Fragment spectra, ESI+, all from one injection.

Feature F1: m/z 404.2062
69.0350 4
93.0704 4 C7H9+
105.0701 49 C8H9+
111.0438 2
119.0492 2
121.0648 39 C8H9O+
129.0547 7 C6H9O3+
147.0648 8 C6H11O4+
267.1222 19 C14H19O5+ loss of C8H11NO
281.1007 4 C14H17O6+ loss of C8H13N
369.1702 3
387.1801 100 C22H27O6+ loss of NH3
404.2071 17 precursor
Result: Likely formula C22H26O6 ([M+NH4]+, ion C22H30NO6+). Estimated probability 0.99. Observed at 31 s.
Structure candidates for C22H26O6 [M+NH4]+, most likely first: Cc1ccc(C2OC3COC(c4ccc(C)cc4)OC3C(C(O)CO)O2)cc1 0.47; Cc1cccc(C2OC3COC(c4cccc(C)c4)OC3C(C(O)CO)O2)c1 0.06; Cc1ccccc1C1OC2COC(c3ccccc3C)OC2C(C(O)CO)O1 0.05; Cc1ccc(C2OCC(C3OC(c4ccc(C)cc4)OC3C(O)CO)O2)cc1 0.04; something else 0.38

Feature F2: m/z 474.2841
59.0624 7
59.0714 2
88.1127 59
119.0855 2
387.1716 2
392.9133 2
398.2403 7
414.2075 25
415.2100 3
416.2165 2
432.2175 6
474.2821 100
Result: Unknown. Observed at 34 s.

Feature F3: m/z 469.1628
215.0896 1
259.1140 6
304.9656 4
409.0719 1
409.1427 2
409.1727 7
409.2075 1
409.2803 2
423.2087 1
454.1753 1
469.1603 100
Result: Unassigned. Observed at 42 s.

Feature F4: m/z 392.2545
57.0720 6
149.0222 10 C8H5O3+
150.0263 6
167.0332 3 C8H7O4+
168.0366 3
207.1103 6
224.1397 8 C11H18N3O2+ loss of C10H16O2
290.1879 1
294.9300 1
307.2102 1
308.1944 48 C16H26N3O3+ loss of C5H8O
311.3850 1
318.1814 1
332.1438 1
357.2267 2
374.2425 35 C21H32N3O3+ loss of H2O
376.2539 4
392.2516 100 precursor
Result: Likely formula C21H33N3O4 ([M+H]+, ion C21H34N3O4+). Likely class: Benzene and substituted derivatives. Estimated probability 0.95. Observed at 48 s.
Structure candidates for C21H33N3O4 [M+H]+, most likely first: CC(C)(C)C(=O)Nc1cc(NC(=O)C(C)(C)C)c(O)c(NC(=O)C(C)(C)C)c1 (in silico) 0.12; something else 0.88

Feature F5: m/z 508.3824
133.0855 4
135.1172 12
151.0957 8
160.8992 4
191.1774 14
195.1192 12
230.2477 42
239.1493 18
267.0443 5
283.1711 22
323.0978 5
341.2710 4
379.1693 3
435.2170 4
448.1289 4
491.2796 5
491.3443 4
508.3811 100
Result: Unknown. Observed at 50 s.

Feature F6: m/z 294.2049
57.0741 7
111.0107 2
121.0657 6 C8H9O+ loss of C9H19NO2
123.0420 2
133.1025 3
137.0589 6 C8H9O2+ loss of C9H19NO
147.0777 3
161.0965 61 C11H13O+ loss of C6H15NO2
165.0532 14 C9H9O3+ loss of C8H19N
175.1112 4 C12H15O+ loss of C5H13NO2
179.1053 11 C11H15O2+ loss of C6H13NO
193.1209 3
203.1068 36
221.1165 100 C13H17O3+ loss of C4H11N
235.1726 4
277.1786 31 C17H25O3+ loss of NH3
277.2335 7
294.2078 42 precursor
Result: Composition C17H28NO3+; not identified further. Estimated probability 1.00. Observed at 54 s.

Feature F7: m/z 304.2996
58.0676 3
71.0854 1 C5H11+
91.0548 10 C7H7+
122.0804 1
212.2360 12 C14H30N+ loss of C7H8
304.2982 100 precursor
Result: [M]+ of C21H38N: Benzododecinium, CCCCCCCCCCCC[N+](C)(C)Cc1ccccc1, or an isomer much like it. Estimated probability 0.96. Observed at 56 s.
Structure candidates for C21H38N [M]+, most likely first: Benzododecinium, CCCCCCCCCCCC[N+](C)(C)Cc1ccccc1 0.96; something else 0.04

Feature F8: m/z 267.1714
80.9737 3
98.9846 100 H4O4P+ loss of C12H24
119.0886 3
149.0248 4
151.0278 4
155.0462 29 C4H12O4P+ loss of C8H16
211.1095 27 C8H20O4P+ from *OP(=O)(OCCCC)OCCCC
225.1478 6
267.1729 28 precursor
Result: Best structure, with high confidence: Tributyl phosphate, CCCCOP(=O)(OCCCC)OCCCC (C12H27O4P, [M+H]+). Likely class: Organic phosphoric acids and derivatives. Estimated probability 0.91. Observed at 63 s.
Structure candidates for C12H27O4P [M+H]+, most likely first: Tributyl phosphate, CCCCOP(=O)(OCCCC)OCCCC 0.91; something else 0.09

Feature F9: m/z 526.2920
62.0619 1
145.1018 1
173.0176 1
173.1346 1
216.0615 1
327.2090 1
354.2770 3
385.2723 53 C25H37O3+ loss of C2H8NO4P
483.2359 1
508.2814 13 C27H43NO6P+ loss of H2O
524.6065 2
526.2908 100 precursor
Result: Lipid: LPE 22:6 (C27H44NO7P, [M+H]+). Observed at 80 s.

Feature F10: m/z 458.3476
85.1023 2
89.0601 3
121.0652 10 C8H9O+
133.0857 8
165.0906 10 C10H13O2+
177.1113 4
209.1167 5 C12H17O3+
227.1242 2
247.2043 5 C17H27O+
271.1537 2
291.2330 7
314.1619 2
315.1791 48 C16H27O6+ loss of C9H21N
335.2526 2
346.2959 2
441.3196 73 C25H45O6+ loss of NH3
458.3466 100 precursor
Result: Likely formula C25H44O6 ([M+NH4]+, ion C25H48NO6+). Likely class: Benzene and substituted derivatives. Estimated probability 0.99. Observed at 90 s.
Structure candidates for C25H44O6 [M+NH4]+, most likely first: CCCCCCC(C)(C)c1ccc(OCCOCCOCCOCCOCCO)cc1 0.50; CCCCCCCCCc1ccc(OCCOCCOCCOCCOCCO)cc1 0.06; CCC(C)CCC(CC)c1ccc(OCCOCCOCCOCCOCCO)cc1 0.04; CCCCCC(C)(CC)c1ccc(OCCOCCOCCOCCOCCO)cc1 0.04; something else 0.36

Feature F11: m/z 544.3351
86.0969 1
146.9808 10 C2H5NaO4P+
339.2885 12
361.2695 1
485.2634 36 C23H43NaO7P+ loss of C3H9N
542.5883 1
544.3364 100 precursor
Result: Likely formula C26H52NO7P ([M+Na]+, ion C26H52NNaO7P+). Likely class: Glycerophospholipids. Estimated probability 0.97. Observed at 93 s.

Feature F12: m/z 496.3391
86.0970 2
104.1072 8 C5H14NO+
124.9993 3 C2H6O4P+
184.0728 61 C5H15NO4P+
313.2732 2
478.3285 13 C24H49NO6P+ loss of H2O
496.3396 100 precursor
Result: lysophosphatidylcholine; LPC 16:0; C24H50NO7P; [M+H]+. Observed at 95 s.

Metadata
Species: Homo sapiens
Strain: Huh7 Lok cell line
Dose: 200 uM
Method: QTOF positive mode
Genotype: GCKR knockdown
Material: cells
Medium: delipidated serum DMEM
Treatment: oleic acid
Time: 24 h
Project: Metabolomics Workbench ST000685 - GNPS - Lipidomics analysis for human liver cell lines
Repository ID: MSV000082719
